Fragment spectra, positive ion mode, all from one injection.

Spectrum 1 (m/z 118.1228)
{44.0500=100 [C2H6N+],45.0343=52 [C2H5O+],46.0653=8 [C2H8N+],55.9352=2,58.0651=15 [C3H8N+],59.0733=14,72.0812=81 [C4H10N+],74.0968=28 [C4H12N+],90.0910=3,100.1122=65 [C6H14N+],118.1226=41 [C6H16NO+ precursor]}
ID: N,N-Diethylethanolamine, C6H15NO, [M+H]+, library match (level 2). SMILES CCN(CC)CCO. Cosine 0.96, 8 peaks.

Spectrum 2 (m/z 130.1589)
{41.0387=90 [C3H5+],43.0537=12 [C3H7+],53.9476=38,55.9352=11,56.9425=38,57.0700=100 [C4H9+],59.0491=25,59.9312=14,65.9406=39,67.9333=14,71.9269=13,74.0962=41 [C4H12N+],74.9330=11,84.0809=8,96.9345=11,98.9319=9,102.0908=19,130.1615=9}
ID: The ion is C8H20N+. Likely class: Organonitrogen compounds. Confidence 1.00.

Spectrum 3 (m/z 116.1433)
{41.0375=9 [C3H5+],43.0550=100 [C3H7+],44.0497=30 [C2H6N+],45.0335=8,46.0646=36 [C2H8N+],51.9406=9,55.0548=6 [C4H7+],55.9343=33,57.9345=6,59.9303=3,67.9346=3,70.0657=10,70.9428=8,71.9278=9,72.0815=7 [C4H10N+],72.9368=10,74.9354=12,84.9374=14}
ID: C7H18N+; most likely C7H17N as [M+H]+. No structure assigned. Confidence 0.91.
Ranked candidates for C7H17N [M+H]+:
N,N-dimethylpentan-1-amine, CCCCCN(C)C, p=10%
not listed, p=90%

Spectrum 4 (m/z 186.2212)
{41.0390=24,57.0698=45 [C4H9+ from *CCCC],72.0807=3 [C4H10N+],74.0969=17 [C4H12N+],86.0957=3 [C5H12N+],128.1445=6,130.1587=61 [C8H20N+ from *N(CCCC)CCCC],186.2210=100 [C12H28N+ precursor]}
ID: [M+H]+, C12H27N, CCCCN(CCCC)CCCC, Tributylamine [level 2]. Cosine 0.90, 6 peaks.

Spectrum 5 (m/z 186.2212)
{41.0394=18,57.0702=33 [C4H9+ from *CCCC],74.0964=27 [C4H12N+],86.0958=5 [C5H12N+],128.1435=7 [C8H18N+ from *N(CCCC)CCCC],130.1589=85 [C8H20N+ from *N(CCCC)CCCC],141.8627=2,186.2210=100 [C12H28N+ precursor]}
ID: [M+H]+ of Tributylamine (C12H27N); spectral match. C(C)CCN(CCCC)CCCC. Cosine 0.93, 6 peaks.

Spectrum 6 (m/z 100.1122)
{41.0385=6 [C3H5+],42.0332=3,44.0501=100 [C2H6N+],55.0546=44 [C4H7+],56.0501=4,58.0294=28,58.0656=3,68.0493=4,69.0331=7,70.0644=4,71.9290=6,72.0812=19 [C4H10N+],72.9369=5,83.0865=4,98.0585=2,100.1116=23 [C6H14N+ precursor]}
ID: C6H14N+; most likely C6H13N as [M+H]+. No structure assigned. Confidence 0.97.
Ranked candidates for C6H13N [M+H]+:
CC1CCCCN1, p=13%
Cyclohexylamine, NC1CCCCC1, p=6%
2,5-dimethylpyrrolidine, CC1CCC(C)N1, p=3%
not listed, p=78%

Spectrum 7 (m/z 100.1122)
{41.0386=8 [C3H5+],42.0339=6 [C2H4N+],44.0501=100 [C2H6N+],55.0540=14 [C4H7+],56.0500=3,58.0288=37,58.0643=7 [C3H8N+],69.0336=8,71.9292=6,72.0811=53 [C4H10N+],72.9373=8,83.0856=6 [C6H11+],100.1124=20 [C6H14N+ precursor]}
ID: C6H14N+; most likely C6H13N as [M+H]+. No structure assigned. Confidence 0.97.
Ranked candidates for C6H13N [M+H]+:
CC1CCCCN1, p=13%
Cyclohexylamine, NC1CCCCC1, p=6%
2,5-dimethylpyrrolidine, CC1CCC(C)N1, p=3%
not listed, p=78%

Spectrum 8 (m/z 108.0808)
{41.0392=17 [C3H5+],42.0347=2 [C2H4N+],46.0375=1,53.0390=1,65.0393=11 [C5H5+],67.0541=33 [C5H7+],79.0533=2 [C6H7+],80.0486=6 [C5H6N+],81.0584=3,81.0757=1,92.0489=5 [C6H6N+],93.0568=8 [C6H7N+•],108.0808=100 [C7H10N+ precursor]}
ID: Level 2: 2,6-Dimethylpyridine | C7H9N | [M+H]+ | c1(C)cccc(C)n1. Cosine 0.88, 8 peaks.

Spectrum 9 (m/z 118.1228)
{44.0502=100 [C2H6N+],45.0342=42 [C2H5O+],46.0654=10 [C2H8N+],56.0506=2,58.0651=21 [C3H8N+],59.0730=10,70.0659=3 [C4H8N+],72.0814=83 [C4H10N+],72.9370=3,74.0967=32 [C4H12N+],100.1120=64 [C6H14N+],118.1228=26 [C6H16NO+ precursor]}
ID: [M+H]+, C6H15NO, CCN(CC)CCO, N,N-Diethylethanolamine [level 2]. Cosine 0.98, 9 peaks.

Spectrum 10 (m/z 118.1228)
{44.0499=100 [C2H6N+],45.0340=36 [C2H5O+],46.0651=10 [C2H8N+],58.0654=20 [C3H8N+],59.0730=12,67.9348=3,70.0652=7 [C4H8N+],71.9280=2,72.0809=67 [C4H10N+],74.0965=29 [C4H12N+],100.1119=48 [C6H14N+],118.1227=23 [C6H16NO+ precursor]}
ID: C6H15NO, seen as [M+H]+. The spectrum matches N,N-Diethylethanolamine, CCN(CC)CCO (MSI level 2). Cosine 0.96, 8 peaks.

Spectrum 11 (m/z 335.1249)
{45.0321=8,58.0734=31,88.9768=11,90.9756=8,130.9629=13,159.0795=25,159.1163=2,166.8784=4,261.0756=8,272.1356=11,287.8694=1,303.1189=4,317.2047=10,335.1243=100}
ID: No annotation.

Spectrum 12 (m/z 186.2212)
{41.0388=29,44.0492=1,57.0702=32 [C4H9+ from *CCCC],72.0813=1 [C4H10N+],74.0962=28 [C4H12N+],128.1431=6 [C8H18N+ from *N(CCCC)CCCC],130.0598=1,130.1591=42 [C8H20N+ from *N(CCCC)CCCC],146.0568=2,186.2208=100 [C12H28N+ precursor]}
ID: C12H27N, seen as [M+H]+. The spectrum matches Tributylamine, C(CCC)N(CCCC)CCCC (MSI level 2). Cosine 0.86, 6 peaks.

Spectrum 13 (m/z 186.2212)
{41.0391=18 [C3H5+],57.0700=35 [C4H9+],68.9944=2,74.0969=14 [C4H12N+],82.0621=1,128.1414=4,130.1590=48 [C8H20N+],151.9971=1,155.0255=1,186.2206=100 [C12H28N+ precursor]}
ID: The ion is C12H28N+. Likely class: Organonitrogen compounds. Confidence 1.00.

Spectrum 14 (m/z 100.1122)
{42.0334=4 [C2H4N+],43.0552=4,44.0502=100 [C2H6N+],55.0552=23,55.9345=3,58.0293=48,70.0656=4,71.0721=4,71.9295=12,71.9388=6,72.0810=40 [C4H10N+],72.9367=5,82.0661=5,83.0860=8 [C6H11+],85.0506=4,98.0615=7,98.0972=5,100.1124=19 [C6H14N+ precursor]}
ID: C6H14N+; most likely C6H13N as [M+H]+. No structure assigned. Confidence 0.96.
Ranked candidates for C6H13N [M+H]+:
CC1CCCCN1, p=13%
Cyclohexylamine, NC1CCCCC1, p=6%
2,5-dimethylpyrrolidine, CC1CCC(C)N1, p=3%
not listed, p=78%

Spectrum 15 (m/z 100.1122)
{41.0387=10 [C3H5+],42.0335=3,44.0134=4,44.0500=100 [C2H6N+],55.0544=36 [C4H7+],55.9345=5,57.9322=4,58.0288=22,69.0331=10,70.0645=3,71.9296=3,72.0804=34 [C4H10N+],72.9369=5,82.0663=3,83.0858=16 [C6H11+],100.1110=30 [C6H14N+ precursor]}
ID: C6H14N+; most likely C6H13N as [M+H]+. No structure assigned. Confidence 0.97.
Ranked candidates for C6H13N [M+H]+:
CC1CCCCN1, p=13%
Cyclohexylamine, NC1CCCCC1, p=6%
2,5-dimethylpyrrolidine, CC1CCC(C)N1, p=3%
not listed, p=78%

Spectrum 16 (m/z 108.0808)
{41.0384=6 [C3H5+],53.0386=1,65.0388=11 [C5H5+],67.0549=16 [C5H7+],78.0352=2,80.0492=7 [C5H6N+],81.0685=2,91.0510=2,92.0497=11 [C6H6N+],93.0560=11,106.0632=1,108.0802=100 [C7H10N+ precursor]}
ID: C7H9N, seen as [M+H]+. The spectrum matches 2,6-Dimethylpyridine, Cc1cccc(C)n1 (MSI level 2). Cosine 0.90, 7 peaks.

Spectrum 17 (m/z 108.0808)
{41.0392=6 [C3H5+],42.0329=1 [C2H4N+],53.0391=2,55.9340=1,62.9999=1,64.0311=2,65.0383=15 [C5H5+],66.0481=1,67.0547=30 [C5H7+],80.0487=3 [C5H6N+],81.0534=1,92.0486=9 [C6H6N+],93.0576=7 [C6H7N+•],108.0806=100 [C7H10N+ precursor]}
ID: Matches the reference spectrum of 2,6-Dimethylpyridine. Formula C7H9N, ion [M+H]+, structure Cc1cccc(C)n1. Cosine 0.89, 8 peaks.

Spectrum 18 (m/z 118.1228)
{44.0501=100 [C2H6N+],45.0341=40 [C2H5O+],46.0656=12 [C2H8N+],58.0654=15 [C3H8N+],59.0732=8,72.0810=60 [C4H10N+],72.9365=3,74.0966=23 [C4H12N+],88.0748=2,100.1120=58 [C6H14N+],118.1225=28 [C6H16NO+ precursor]}
ID: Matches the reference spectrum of N,N-Diethylethanolamine. Formula C6H15NO, ion [M+H]+, structure CCN(CC)CCO. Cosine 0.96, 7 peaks.

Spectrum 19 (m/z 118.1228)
{42.0342=2,44.0498=100 [C2H6N+],45.0338=59 [C2H5O+],46.0651=5 [C2H8N+],58.0651=20 [C3H8N+],59.0728=8,72.0806=69 [C4H10N+],74.0964=40 [C4H12N+],100.1117=59 [C6H14N+],118.1219=29 [C6H16NO+ precursor]}
ID: Level 2: N,N-Diethylethanolamine | C6H15NO | [M+H]+ | CCN(CC)CCO. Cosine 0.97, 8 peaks.

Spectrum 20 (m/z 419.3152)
{41.0396=7,43.0541=15 [C3H7+],57.0705=40 [C4H9+],71.0854=100 [C5H11+],72.0889=4,74.0962=6,85.1007=54 [C6H13+],90.9756=10,149.0228=51 [C8H5O3+],150.0278=5,163.0584=5,238.0755=8,278.8378=4,280.8203=3,311.8308=5,315.1619=5,317.1369=5,387.1059=9}
ID: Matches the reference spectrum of Bis(3,5,5-trimethylhexyl) phthalate. Formula C26H42O4, ion [M+H]+, structure C(C)(CCOC(=O)c1ccccc1C(=O)OCCC(C)CC(C)(C)C)CC(C)(C)C. Isomers are not excluded. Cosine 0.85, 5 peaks.

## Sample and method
Organism or sample type: Homo sapiens
Instrument: 6545 Q-TOF LC/MS
Title: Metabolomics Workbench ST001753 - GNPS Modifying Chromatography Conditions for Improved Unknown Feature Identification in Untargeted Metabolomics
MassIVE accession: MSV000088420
